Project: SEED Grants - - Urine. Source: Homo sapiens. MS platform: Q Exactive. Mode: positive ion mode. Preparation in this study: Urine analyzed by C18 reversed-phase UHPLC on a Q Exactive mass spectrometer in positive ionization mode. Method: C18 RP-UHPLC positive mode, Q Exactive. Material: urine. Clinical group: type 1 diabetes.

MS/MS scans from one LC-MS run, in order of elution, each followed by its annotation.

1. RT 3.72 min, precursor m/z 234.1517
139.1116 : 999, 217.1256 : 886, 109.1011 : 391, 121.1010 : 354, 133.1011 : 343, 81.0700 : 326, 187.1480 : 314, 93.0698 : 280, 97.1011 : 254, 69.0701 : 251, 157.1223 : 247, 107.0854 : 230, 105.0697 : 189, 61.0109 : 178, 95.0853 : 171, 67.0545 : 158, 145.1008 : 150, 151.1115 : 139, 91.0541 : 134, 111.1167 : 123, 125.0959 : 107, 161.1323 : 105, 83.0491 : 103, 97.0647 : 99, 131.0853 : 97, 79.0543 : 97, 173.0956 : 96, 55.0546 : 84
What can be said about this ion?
Tentative composition C11H24NO2S+.
Fragment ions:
55.0546 C4H7+
61.0109 C2H5S+
67.0545 C5H7+
69.0701 C5H9+
79.0543 C6H7+
81.0700 C6H9+
83.0491 C5H7O+
91.0541 C7H7+
93.0698 C7H9+
95.0853 C7H11+
97.0647 C6H9O+
97.1011 C7H13+
105.0697 C8H9+
107.0854 C8H11+
109.1011 C8H13+
111.1167 C8H15+
121.1010 C9H13+
125.0959 C8H13O+
133.1011 C10H13+
139.1116 C9H15O+ (loss of C2H9NOS)
151.1115 C10H15O+ (loss of CH9NOS)
157.1223 C9H17O2+ (loss of C2H7NS)
217.1256 C11H21O2S+ (loss of NH3)

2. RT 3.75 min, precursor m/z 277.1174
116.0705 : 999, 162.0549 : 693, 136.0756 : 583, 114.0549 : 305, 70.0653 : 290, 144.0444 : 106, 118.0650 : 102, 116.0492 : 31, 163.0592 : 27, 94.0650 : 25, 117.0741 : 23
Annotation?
Likely formula C14H16N2O4 ([M+H]+, ion C14H17N2O4+). Likely class: Organooxygen compounds.
Fragment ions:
70.0653 C4H8N+
114.0549 C5H8NO2+
116.0705 C5H10NO2+
118.0650 C8H8N+
136.0756 C8H10NO+
144.0444 C9H6NO+
162.0549 C9H8NO2+
Candidates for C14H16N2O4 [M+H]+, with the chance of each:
CC(=O)c1ccccc1NC(=O)N1CCCC1C(=O)O (in silico) 24%
not listed 76%

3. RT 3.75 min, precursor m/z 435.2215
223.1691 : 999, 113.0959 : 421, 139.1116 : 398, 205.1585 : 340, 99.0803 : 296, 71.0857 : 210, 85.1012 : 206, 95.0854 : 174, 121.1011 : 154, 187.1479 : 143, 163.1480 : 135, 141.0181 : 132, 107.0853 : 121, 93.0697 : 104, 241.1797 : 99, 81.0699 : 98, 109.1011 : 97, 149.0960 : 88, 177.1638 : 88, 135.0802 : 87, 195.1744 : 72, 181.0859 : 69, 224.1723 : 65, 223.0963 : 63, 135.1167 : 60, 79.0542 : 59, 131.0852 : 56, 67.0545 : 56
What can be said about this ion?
Likely formula C20H34O10 ([M+H]+, ion C20H35O10+). Likely class: Fatty Acyls.
Fragment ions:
67.0545 C5H7+
71.0857 C5H11+
79.0542 C6H7+
81.0699 C6H9+
85.1012 C6H13+
93.0697 C7H9+
95.0854 C7H11+
99.0803 C6H11O+
107.0853 C8H11+
109.1011 C8H13+
113.0959 C7H13O+
121.1011 C9H13+
131.0852 C10H11+
135.0802 C9H11O+
135.1167 C10H15+
139.1116 C9H15O+
141.0181 C6H5O4+
149.0960 C10H13O+
163.1480 C12H19+
177.1638 C13H21+
181.0859 C10H13O3+
187.1479 C14H19+
195.1744 C13H23O+
205.1585 C14H21O+
223.0963 C12H15O4+
223.1691 C14H23O2+
241.1797 C14H25O3+

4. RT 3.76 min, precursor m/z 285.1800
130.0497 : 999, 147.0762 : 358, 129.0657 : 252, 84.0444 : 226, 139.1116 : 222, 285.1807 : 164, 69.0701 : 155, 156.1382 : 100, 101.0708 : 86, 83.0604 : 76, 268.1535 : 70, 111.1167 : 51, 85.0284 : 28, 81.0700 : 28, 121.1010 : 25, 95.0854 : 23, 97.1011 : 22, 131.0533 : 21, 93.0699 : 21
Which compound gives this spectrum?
Ion formula C14H25N2O4+; adduct and structure open. Likely class: Carboxylic acids and derivatives.
Fragment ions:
69.0701 C5H9+
83.0604 C4H7N2+
84.0444 C4H6NO+
101.0708 C4H9N2O+
111.1167 C8H15+
129.0657 C5H9N2O2+
130.0497 C5H8NO3+
139.1116 C9H15O+
147.0762 C5H11N2O3+
156.1382 C9H18NO+
268.1535 C14H22NO4+ (loss of NH3)
285.1807 C14H25N2O4+ precursor

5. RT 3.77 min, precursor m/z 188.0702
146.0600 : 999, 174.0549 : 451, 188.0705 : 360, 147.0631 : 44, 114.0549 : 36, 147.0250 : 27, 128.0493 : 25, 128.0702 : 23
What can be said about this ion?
Ion formula C11H10NO2+; adduct and structure open.
Fragment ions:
146.0600 C9H8NO+ (loss of C2H2O)
174.0549 C10H8NO2+ (loss of CH2)
188.0705 C11H10NO2+ precursor

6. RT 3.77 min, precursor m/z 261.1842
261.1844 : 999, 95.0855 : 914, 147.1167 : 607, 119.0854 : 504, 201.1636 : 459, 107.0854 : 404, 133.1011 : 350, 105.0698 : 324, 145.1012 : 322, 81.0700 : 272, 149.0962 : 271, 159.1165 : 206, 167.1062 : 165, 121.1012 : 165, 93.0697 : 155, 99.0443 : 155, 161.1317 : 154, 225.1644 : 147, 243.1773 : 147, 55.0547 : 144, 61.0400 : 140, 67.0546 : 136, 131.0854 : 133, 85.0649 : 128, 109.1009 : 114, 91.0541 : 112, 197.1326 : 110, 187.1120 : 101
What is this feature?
Ion formula C17H25O2+; adduct and structure open.
Fragment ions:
55.0547 C4H7+
67.0546 C5H7+
81.0700 C6H9+
85.0649 C5H9O+
91.0541 C7H7+
93.0697 C7H9+
95.0855 C7H11+
99.0443 C5H7O2+
105.0698 C8H9+
107.0854 C8H11+
109.1009 C8H13+
119.0854 C9H11+
121.1012 C9H13+
131.0854 C10H11+
133.1011 C10H13+
145.1012 C11H13+
147.1167 C11H15+
149.0962 C10H13O+
159.1165 C12H15+
161.1317 C12H17+
167.1062 C10H15O2+ (loss of C7H10)
187.1120 C13H15O+ (loss of C4H10O)
197.1326 C15H17+ (loss of C2H8O2)
201.1636 C15H21+ (loss of C2H4O2)
225.1644 C17H21+ (loss of 2 H2O)
261.1844 C17H25O2+ precursor

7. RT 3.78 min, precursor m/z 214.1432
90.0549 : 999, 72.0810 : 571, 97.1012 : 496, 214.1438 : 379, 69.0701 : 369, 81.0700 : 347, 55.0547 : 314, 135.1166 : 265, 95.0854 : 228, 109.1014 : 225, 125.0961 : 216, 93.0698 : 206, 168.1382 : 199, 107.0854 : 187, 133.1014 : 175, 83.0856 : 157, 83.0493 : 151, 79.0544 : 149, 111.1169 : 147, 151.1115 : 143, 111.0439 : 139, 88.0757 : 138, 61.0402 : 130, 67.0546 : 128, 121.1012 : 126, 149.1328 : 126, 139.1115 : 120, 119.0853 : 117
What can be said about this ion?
Likely formula C11H19NO3 ([M+H]+, ion C11H20NO3+). Likely class: Carboxylic acids and derivatives.
Fragment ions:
55.0547 C4H7+
67.0546 C5H7+
69.0701 C5H9+
72.0810 C4H10N+
79.0544 C6H7+
81.0700 C6H9+
83.0493 C5H7O+
83.0856 C6H11+
88.0757 C4H10NO+
90.0549 C3H8NO2+
93.0698 C7H9+
95.0854 C7H11+
97.1012 C7H13+
107.0854 C8H11+
109.1014 C8H13+
111.0439 C6H7O2+
111.1169 C8H15+
119.0853 C9H11+ (loss of C2H9NO3)
121.1012 C9H13+ (loss of C2H7NO3)
125.0961 C8H13O+ (loss of C3H7NO2)
133.1014 C10H13+ (loss of CH7NO3)
135.1166 C10H15+ (loss of CH5NO3)
139.1115 C9H15O+ (loss of C2H5NO2)
151.1115 C10H15O+ (loss of CH5NO2)
168.1382 C10H18NO+ (loss of CH2O2)
214.1438 C11H20NO3+ precursor

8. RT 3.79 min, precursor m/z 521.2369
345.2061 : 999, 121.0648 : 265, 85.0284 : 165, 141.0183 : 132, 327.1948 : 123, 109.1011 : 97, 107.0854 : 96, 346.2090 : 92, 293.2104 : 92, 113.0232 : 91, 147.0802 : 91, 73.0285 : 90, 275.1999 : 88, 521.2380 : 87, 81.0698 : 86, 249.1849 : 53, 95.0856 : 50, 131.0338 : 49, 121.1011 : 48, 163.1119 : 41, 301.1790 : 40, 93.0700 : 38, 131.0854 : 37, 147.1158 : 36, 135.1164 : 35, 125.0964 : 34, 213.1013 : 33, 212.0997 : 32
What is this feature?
Likely formula C27H36O10 ([M+H]+, ion C27H37O10+). Likely class: Steroids and steroid derivatives.
Fragment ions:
73.0285 C3H5O2+
81.0698 C6H9+
85.0284 C4H5O2+
95.0856 C7H11+
107.0854 C8H11+
109.1011 C8H13+
113.0232 C5H5O3+
121.0648 C8H9O+
121.1011 C9H13+
131.0338 C5H7O4+
141.0183 C6H5O4+
147.0802 C10H11O+
163.1119 C11H15O+
249.1849 C16H25O2+
275.1999 C18H27O2+
293.2104 C18H29O3+
301.1790 C19H25O3+
327.1948 C21H27O3+
345.2061 C21H29O4+
521.2380 C27H37O10+ precursor
Candidates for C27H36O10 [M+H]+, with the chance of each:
CC12CCC(=O)C=C1CCC1C2C(=O)CC2(C)C(C(=O)COC3OC(C(=O)O)C(O)C(O)C3O)CCC12 (in silico) 9%
CC12CCC(=O)C=C1C(=O)CC1C2CCC2(C)C(C(=O)COC3OC(C(=O)O)C(O)C(O)C3O)CCC12 3%
CC12CCC(=O)C=C1CCC1C2C(=O)CC2(C)C(C(=O)COC(=O)C(O)C(O)C(O)C(O)C=O)CCC12 (in silico) 3%
not listed 85%
